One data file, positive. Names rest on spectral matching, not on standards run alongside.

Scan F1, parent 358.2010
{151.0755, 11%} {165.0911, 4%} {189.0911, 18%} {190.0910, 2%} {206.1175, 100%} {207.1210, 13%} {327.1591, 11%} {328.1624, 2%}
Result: Neutral formula C21H27NO4 ([M+H]+); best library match Laudanosine, SMILES COc1ccc(CC2c3cc(OC)c(OC)cc3CCN2C)cc1OC. Compound class: Isoquinolines and derivatives.
Peak assignments: m/z 151.0755 C9H11O2+ from *Cc1ccc(OC)c(OC)c1; m/z 165.0911 C10H13O2+ (C11H15NO2 lost); m/z 189.0911 C12H13O2+ (C9H15NO2 lost); m/z 206.1175 C12H16NO2+ from *C1c2cc(OC)c(OC)cc2CCN1C; m/z 327.1591 C20H23O4+ (CH5N lost)

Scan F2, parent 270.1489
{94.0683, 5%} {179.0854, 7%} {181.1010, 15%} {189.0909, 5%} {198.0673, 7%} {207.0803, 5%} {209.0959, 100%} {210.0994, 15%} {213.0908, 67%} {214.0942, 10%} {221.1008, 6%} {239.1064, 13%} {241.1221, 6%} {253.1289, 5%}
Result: The ion is C17H20NO2+.
Peak assignments: m/z 179.0854 C14H11+ (C3H9NO2 lost); m/z 181.1010 C14H13+ (C3H7NO2 lost); m/z 189.0909 C12H13O2+ (C5H7N lost); m/z 207.0803 C15H11O+ (C2H9NO lost); m/z 209.0959 C15H13O+ (C2H7NO lost); m/z 213.0908 C14H13O2+ (C3H7N lost); m/z 239.1064 C16H15O2+ (CH5N lost); m/z 241.1221 C16H17O2+ (CH3N lost)

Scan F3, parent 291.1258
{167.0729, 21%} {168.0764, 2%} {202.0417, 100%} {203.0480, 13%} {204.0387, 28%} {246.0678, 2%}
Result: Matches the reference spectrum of carbinoxamine. Formula C16H19ClN2O, ion [M+H]+, structure CN(C)CCOC(c1ccc(Cl)cc1)c1ccccn1. Stereochemistry is not determined. Belongs to Benzenoids / Benzene and substituted derivatives. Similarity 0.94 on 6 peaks.
Peak assignments: m/z 167.0729 C12H9N+•; m/z 202.0417 C12H9ClN+ from *C(c1ccc(Cl)cc1)c1ccccn1; m/z 246.0678 C14H13ClNO+ (C2H7N lost)
